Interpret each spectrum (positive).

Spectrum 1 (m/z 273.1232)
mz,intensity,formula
255.113,100,C15H15N2O2+ (loss of H2O)
209.107,52,C14H13N2+ (loss of CH2O2 + H2O)
273.123,27,C15H17N2O3+ precursor
86.097,5,C5H12N+
84.081,3,
72.081,2,
131.049,2,
103.054,2,
255.170,2,
70.066,2,
Call: C15H17N2O3+; most likely C15H16N2O3 as [M+H]+. No structure assigned. tR 136 s.

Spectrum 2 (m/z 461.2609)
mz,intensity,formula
86.097,100,C5H12N+
72.081,51,C4H10N+
231.097,38,C9H15N2O5+
70.066,33,C4H8N+
84.081,23,C5H10N+
203.103,21,C8H15N2O4+
129.102,19,C6H13N2O+
231.170,19,C11H23N2O3+
110.072,16,C5H8N3+
201.123,16,C9H17N2O3+
120.081,15,C8H10N+
84.045,13,C4H6NO+
136.076,13,C8H10NO+
215.139,12,C10H19N2O3+
116.071,10,C5H10NO2+
173.129,10,C8H17N2O2+
132.102,9,C6H14NO2+
102.056,9,C4H8NO2+
140.071,9,C7H10NO2+
74.061,9,C3H8NO+
243.135,9,C11H19N2O4+
130.087,8,C6H12NO2+
101.072,7,C4H9N2O+
147.077,7,C5H11N2O3+
104.053,7,
87.056,7,C3H7N2O+
330.166,6,C14H24N3O6+
226.121,6,
Call: C20H37N4O8+; most likely C20H36N4O8 as [M+H]+. No structure assigned. tR 136 s.

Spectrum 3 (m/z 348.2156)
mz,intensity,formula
348.218,100,C20H30NO4+ precursor
86.097,42,C5H12N+
84.081,32,C5H10N+
70.066,27,C4H8N+
120.081,24,C8H10N+
72.081,20,C4H10N+
129.102,18,
110.072,13,
330.208,13,C20H28NO3+ (loss of H2O)
116.071,12,C5H10NO2+
136.076,11,C8H10NO+
302.213,8,C19H28NO2+ (loss of CH2O2)
84.045,7,C4H6NO+
130.087,6,C6H12NO2+
194.118,6,C11H16NO2+
243.114,6,
207.115,5,
263.998,5,
102.056,5,C4H8NO2+
201.124,5,
304.165,4,
91.055,4,C7H7+
130.066,4,C9H8N+
117.059,4,
60.045,3,C2H6NO+
84.114,3,
Call: Level 4: C20H29NO4 | [M+H]+. tR 138 s.

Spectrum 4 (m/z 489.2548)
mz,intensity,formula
86.097,100,C5H12N+
72.081,40,C4H10N+
70.066,21,C4H8N+
259.092,15,C10H15N2O6+
129.102,14,C6H13N2O+
84.045,14,C4H6NO+
84.081,14,C5H10N+
215.139,14,C10H19N2O3+
102.055,11,C4H8NO2+
243.134,10,C11H19N2O4+
231.098,10,C9H15N2O5+
231.170,10,C11H23N2O3+
197.129,8,C10H17N2O2+
132.102,8,C6H14NO2+
110.072,7,C5H8N3+
116.071,7,C5H10NO2+
136.076,7,C8H10NO+
201.123,7,C9H17N2O3+
213.088,7,C9H13N2O4+
74.061,5,C3H8NO+
241.082,5,C10H13N2O5+
195.076,5,C9H11N2O3+
247.129,5,C10H19N2O5+
143.118,5,C7H15N2O+
118.087,5,C5H12NO2+
101.072,5,C4H9N2O+
229.117,4,
129.066,3,
Call: C21H37N4O9+; most likely C21H36N4O9 as [M+H]+. No structure assigned. tR 138 s.

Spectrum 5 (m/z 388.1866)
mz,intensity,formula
388.186,100,C20H26N3O5+ precursor
70.066,93,C4H8N+
86.097,41,C5H12N+
89.060,32,
112.087,21,C5H10N3+
370.176,20,C20H24N3O4+ (loss of H2O)
133.086,20,
84.081,14,C5H10N+
72.081,13,C4H10N+
133.065,10,C9H9O+
352.165,9,C20H22N3O3+ (loss of 2 H2O)
220.108,9,C11H14N3O2+
371.226,8,
129.102,8,C6H13N2O+
116.071,7,C5H10NO2+
120.081,7,C8H10N+
185.128,5,C9H17N2O2+
177.112,5,
132.102,5,C6H14NO2+
87.100,5,
180.077,5,C8H10N3O2+
241.116,5,
110.072,5,C5H8N3+
136.075,4,C8H10NO+
84.045,4,C4H6NO+
157.134,4,C8H17N2O+
175.119,4,
353.153,3,
Call: Level 4: C20H25N3O5 | [M+H]+. tR 143 s.

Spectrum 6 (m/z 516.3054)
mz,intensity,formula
86.097,100,C5H12N+
70.066,61,C4H8N+
72.081,53,C4H10N+
84.081,23,C5H10N+
201.124,17,C9H17N2O3+
229.154,17,C11H21N2O3+
110.072,16,C5H8N3+
187.108,16,C8H15N2O3+
136.076,16,C8H10NO+
116.071,16,C5H10NO2+
132.102,16,C6H14NO2+
185.128,15,C9H17N2O2+
157.134,14,C8H17N2O+
120.081,14,C8H10N+
171.113,14,C8H15N2O2+
129.102,12,C6H13N2O+
175.119,11,C6H15N4O2+
143.118,11,C7H15N2O+
102.055,11,C4H8NO2+
84.045,10,C4H6NO+
88.040,9,C3H6NO2+
516.308,9,C23H42N5O8+ precursor
74.061,9,C3H8NO+
201.087,8,C8H13N2O4+
104.053,8,
213.159,8,
173.128,7,C8H17N2O2+
137.079,7,
Call: The ion is C23H42N5O8+. tR 143 s.

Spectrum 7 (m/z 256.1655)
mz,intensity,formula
256.165,100,C12H22N3O3+ precursor
238.155,77,C12H20N3O2+ (loss of H2O)
114.128,24,C7H16N+
196.144,15,C10H18N3O+ (loss of C2H4O2)
210.160,13,C11H20N3O+ (loss of CH2O2)
150.092,11,C9H12NO+
214.107,10,
86.097,9,C5H12N+
184.144,8,C9H18N3O+ (loss of C3H4O2)
70.066,8,C4H8N+
84.081,5,C5H10N+
168.102,5,C9H14NO2+ (loss of C3H8N2O)
186.149,4,C10H20NO2+ (loss of C2H2N2O)
69.071,3,
170.096,3,
113.964,3,
168.138,3,
210.112,3,
83.086,3,
215.024,2,
55.055,2,
72.081,2,
186.115,2,
131.974,2,
239.149,2,
157.109,2,
82.065,2,
Call: C12H22N3O3+; most likely C12H21N3O3 as [M+H]+. No structure assigned. tR 145 s.

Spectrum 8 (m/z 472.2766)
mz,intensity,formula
89.060,100,C4H9O2+
133.086,51,C6H13O3+
87.045,47,C4H7O2+
99.044,39,C5H7O2+
111.044,34,C6H7O2+
155.070,28,C8H11O3+
455.248,27,C20H39O11+ (loss of NH3)
86.097,27,
70.066,24,
129.102,19,
84.081,18,
72.081,15,
69.034,15,C4H5O+
83.050,11,C5H7O+
125.060,10,C7H9O2+
177.112,9,C8H17O4+
305.159,9,
261.133,8,
120.081,8,
110.072,8,
131.071,7,C6H11O3+
84.045,6,
243.124,6,C12H19O5+
73.029,5,C3H5O2+
95.050,5,C6H7O+
195.122,5,C8H19O5+
173.081,5,C8H13O4+
175.097,5,C8H15O4+
Call: The ion is C20H42NO11+. tR 146 s.

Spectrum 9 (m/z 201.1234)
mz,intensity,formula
86.097,100,C5H12N+
173.128,61,C8H17N2O2+ (loss of CO)
60.045,26,C2H6NO+
87.056,20,C3H7N2O+
128.107,17,C7H14NO+ (loss of C2H3NO2)
156.102,6,C8H14NO2+ (loss of CH3NO)
201.124,4,C9H17N2O3+ precursor
69.071,4,
141.102,3,
105.066,3,
84.081,3,
88.040,2,
70.066,2,
Call: The ion is C9H17N2O3+. tR 148 s.

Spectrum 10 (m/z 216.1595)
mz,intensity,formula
216.159,100,C11H22NO3+ precursor
180.138,68,C11H18NO+ (loss of 2 H2O)
126.092,39,C7H12NO+ (loss of C4H10O2)
83.086,24,C6H11+
152.143,13,C10H18N+ (loss of CH2O2 + H2O)
198.149,12,C11H20NO2+ (loss of H2O)
95.086,11,C7H11+
55.055,9,C4H7+
137.132,7,C10H17+ (loss of CH5NO3)
82.066,6,C5H8N+
81.070,3,C6H9+
110.097,3,C7H12N+
107.086,2,
70.066,2,
135.117,2,
109.101,2,
122.096,2,
84.081,1,
Call: The ion is C11H22NO3+. tR 151 s.

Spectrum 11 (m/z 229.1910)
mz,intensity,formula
145.134,100,C7H17N2O+ (loss of C5H8O)
86.097,94,C5H12N+
229.191,51,C12H25N2O2+ precursor
159.149,47,C8H19N2O+ (loss of C4H6O)
128.107,44,C7H14NO+
70.066,33,C4H8N+
142.123,22,C8H16NO+ (loss of C4H9NO)
173.165,18,C9H21N2O+ (loss of C3H4O)
57.071,18,
156.138,13,C9H18NO+ (loss of C3H7NO)
170.154,11,C10H20NO+ (loss of C2H5NO)
201.123,9,
187.180,8,C10H23N2O+ (loss of C2H2O)
211.181,4,C12H23N2O+ (loss of H2O)
72.045,4,C3H6NO+
69.071,3,C5H9+
183.113,3,
156.102,3,
88.040,3,
141.102,3,
85.065,2,C5H9O+
86.061,2,C4H8NO+
Call: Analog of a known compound (CCC(=O)NCCCCCNC(C)=O); mass difference +28.0313, +C2H4. Ion C12H25N2O2+, neutral C12H24N2O2. The scaffold is a hypothesis. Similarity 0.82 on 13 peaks. tR 152 s.

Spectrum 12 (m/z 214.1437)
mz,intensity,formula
126.091,100,C7H12NO+ (loss of C4H8O2)
83.086,40,C6H11+
196.133,18,C11H18NO2+ (loss of H2O)
55.055,14,C4H7+
214.144,12,C11H20NO3+ precursor
72.081,3,
112.076,3,
178.123,2,
86.097,2,
Call: The ion is C11H20NO3+. tR 156 s.

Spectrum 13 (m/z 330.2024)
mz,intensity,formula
330.204,100,C15H28N3O5+ precursor
86.097,48,C5H12N+
298.176,45,C14H24N3O4+ (loss of CH4O)
84.081,39,C5H10N+
70.066,27,C4H8N+
312.193,22,C15H26N3O4+ (loss of H2O)
72.081,20,C4H10N+
120.081,18,C8H10N+
141.066,15,C6H9N2O2+
126.092,13,C7H12NO+
129.102,12,C6H13N2O+
84.045,8,C4H6NO+
83.086,7,C6H11+
132.078,6,C4H10N3O2+
136.076,6,C8H10NO+
55.055,6,C4H7+
173.129,6,C8H17N2O2+
56.050,6,C3H6N+
113.071,5,C5H9N2O+
85.084,5,
158.117,5,C8H16NO2+
87.056,5,C3H7N2O+
201.126,5,
110.071,4,C5H8N3+
317.268,4,
172.133,4,C9H18NO2+
91.055,4,C7H7+
210.882,4,
Call: The ion is best explained as C15H28N3O5+. tR 156 s.

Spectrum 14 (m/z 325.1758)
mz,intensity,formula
164.071,100,C9H10NO2+
182.081,68,C9H12NO3+
136.076,11,C8H10NO+
126.091,10,C7H12NO+
83.086,5,C6H11+
86.097,5,C5H12N+
55.055,4,
289.154,3,
84.081,3,
120.081,2,
307.164,2,
70.066,2,
Call: Ion formula probably C16H25N2O5+. This ion alone may not settle the call. tR 157 s.

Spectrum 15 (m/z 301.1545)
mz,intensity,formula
144.081,100,C10H10N+
86.097,73,C5H12N+
301.155,43,C17H21N2O3+ precursor
84.081,42,C5H10N+
170.060,35,C11H8NO+
130.066,34,C9H8N+
130.086,26,C6H12NO2+
255.114,21,C15H15N2O2+ (loss of C2H6O)
70.066,20,C4H8N+
120.081,16,C8H10N+
74.024,15,C2H4NO2+
273.159,13,C16H21N2O2+ (loss of CO)
136.076,13,C8H10NO+
69.071,10,C5H9+
129.102,9,C6H13N2O+
283.107,8,
82.066,7,C5H8N+
100.051,7,
72.081,7,C4H10N+
166.087,7,C9H12NO2+
116.071,6,C5H10NO2+
180.102,6,C10H14NO2+
283.138,6,
84.045,6,C4H6NO+
160.076,6,C10H10NO+
255.150,6,C16H19N2O+ (loss of CH2O2)
241.099,5,
138.091,5,C8H12NO+
Call: The ion is C17H21N2O3+. tR 159 s.

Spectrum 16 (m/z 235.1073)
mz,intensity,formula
235.108,100,C12H15N2O3+ precursor
217.097,79,C12H13N2O2+ (loss of H2O)
191.081,58,C10H11N2O2+ (loss of C2H4O)
189.102,15,C11H13N2O+ (loss of CH2O2)
147.092,13,C9H11N2+ (loss of C3H4O3)
161.107,4,C10H13N2+ (loss of C2H2O3)
173.071,4,C10H9N2O+ (loss of C2H6O2)
Call: The ion is C12H15N2O3+. tR 159 s.

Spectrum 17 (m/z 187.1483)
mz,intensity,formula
145.101,100,C11H13+ (loss of C3H6)
187.148,98,C14H19+ precursor
131.086,72,C10H11+ (loss of C4H8)
70.066,17,
105.070,15,C8H9+ (loss of C6H10)
57.071,9,C4H9+
159.092,8,
95.086,5,C7H11+ (loss of C7H8)
119.086,5,C9H11+ (loss of C5H8)
69.071,3,
91.055,3,
159.117,3,
117.070,2,
Call: Precursor ion composition C14H19+; no structure assigned. tR 164 s.

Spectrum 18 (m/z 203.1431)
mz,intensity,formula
159.117,100,C12H15+ (loss of C2H4O)
119.086,50,C9H11+ (loss of C5H8O)
203.143,37,C14H19O+ precursor
157.101,12,C12H13+ (loss of C2H6O)
185.132,6,C14H17+ (loss of H2O)
133.065,4,
145.101,2,
Call: The ion is C14H19O+. tR 164 s.

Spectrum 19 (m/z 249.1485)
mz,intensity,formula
231.138,100,C15H19O2+ (loss of H2O)
189.127,95,C13H17O+ (loss of C2H4O2)
249.148,64,C15H21O3+ precursor
203.143,48,C14H19O+ (loss of CH2O2)
145.101,27,C11H13+
107.086,26,C8H11+
163.112,21,C11H15O+ (loss of C4H6O2)
105.070,20,C8H9+
221.153,20,C14H21O2+ (loss of CO)
185.133,20,C14H17+ (loss of CH2O2 + H2O)
119.086,19,C9H11+
161.133,19,C12H17+ (loss of C3H4O3)
187.148,12,C14H19+ (loss of CH2O3)
131.086,11,C10H11+
175.148,11,C13H19+ (loss of C2H2O3)
95.086,9,C7H11+
143.086,9,C11H11+
205.159,9,C14H21O+ (loss of CO2)
159.117,8,C12H15+ (loss of C3H6O3)
81.070,7,C6H9+
113.096,7,C7H13O+
165.091,7,C10H13O2+ (loss of C5H8O)
171.117,6,C13H15+ (loss of C2H6O3)
133.101,6,C10H13+
157.101,6,C12H13+ (loss of C3H8O3)
121.101,5,C9H13+
149.096,5,C10H13O+
99.081,5,C6H11O+
Call: The ion is C15H21O3+. tR 165 s.

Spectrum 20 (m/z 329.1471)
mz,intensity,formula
329.147,100,C16H22N2NaO4+ precursor
86.097,15,C5H12N+
191.055,12,C8H10NNaO3+•
84.081,10,C5H10N+
70.066,10,C4H8N+
120.081,8,C8H10N+
132.042,6,C6H7NNaO+
72.082,5,C4H10N+
136.076,5,C8H10NO+
204.064,4,C9H11NNaO3+
126.092,3,C7H12NO+
130.087,3,C6H12NO2+
311.138,2,C16H20N2NaO3+ (loss of H2O)
84.045,2,C4H6NO+
180.102,2,C10H14NO2+
205.071,2,C9H12NNaO3+•
184.043,2,
243.259,2,
55.055,2,C4H7+
83.086,2,C6H11+
67.055,2,C5H7+
91.055,2,C7H7+
56.050,2,C3H6N+
215.139,2,C10H19N2O3+
130.066,2,C9H8N+
170.061,2,C11H8NO+
85.065,2,C5H9O+
109.074,1,C4H10N2Na+
Call: The ion is C16H22N2NaO4+. This ion alone may not settle the call. tR 166 s.

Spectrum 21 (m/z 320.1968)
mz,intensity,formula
195.113,100,C10H15N2O2+
320.197,78,C17H26N3O3+ precursor
177.102,17,C10H13N2O+
126.092,14,C7H12NO+
86.097,12,C5H12N+
84.081,10,C5H10N+
70.066,9,C4H8N+
83.086,8,C6H11+
129.102,6,C6H13N2O+
72.081,6,C4H10N+
55.055,5,C4H7+
108.081,5,C7H10N+
160.075,5,C10H10NO+
56.050,5,C3H6N+
120.081,5,C8H10N+
178.087,4,
168.102,3,
303.169,3,
116.071,3,
150.091,3,
134.096,3,
130.086,3,
204.124,2,
164.072,2,
104.053,2,
221.904,2,
136.062,2,
242.189,2,
Call: Ion formula probably C17H26N3O3+. This ion alone may not settle the call. tR 167 s.

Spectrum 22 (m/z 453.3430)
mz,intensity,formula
453.343,100,C24H45N4O4+ precursor
100.112,35,C6H14N+
209.165,33,C12H21N2O+
435.333,32,C24H43N4O3+ (loss of H2O)
210.149,31,C12H20NO2+
86.097,27,C5H12N+
70.066,18,C4H8N+
120.081,15,C8H10N+
226.191,11,C12H24N3O+
336.227,11,
72.081,9,C4H10N+
84.081,8,C5H10N+
182.154,8,C11H20NO+
104.053,6,
83.086,6,C6H11+
129.103,5,C6H13N2O+
139.087,5,C7H11N2O+
128.071,5,C6H10NO2+
326.279,4,
136.076,4,C8H10NO+
84.045,4,C4H6NO+
116.071,4,C5H10NO2+
110.072,4,C5H8N3+
126.091,3,C7H12NO+
56.050,3,C3H6N+
55.055,3,C4H7+
74.061,3,C3H8NO+
187.109,3,C8H15N2O3+
Call: The ion is C24H45N4O4+. tR 169 s.

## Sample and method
Organism or sample type: Homo sapiens
Instrument: Q Exactive
Extract: methanol-water (1:1)
Time: visit T3
Treatment: anti-inflammatory diet
Method: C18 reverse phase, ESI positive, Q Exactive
Material: feces
Clinical group: rheumatoid arthritis
Study: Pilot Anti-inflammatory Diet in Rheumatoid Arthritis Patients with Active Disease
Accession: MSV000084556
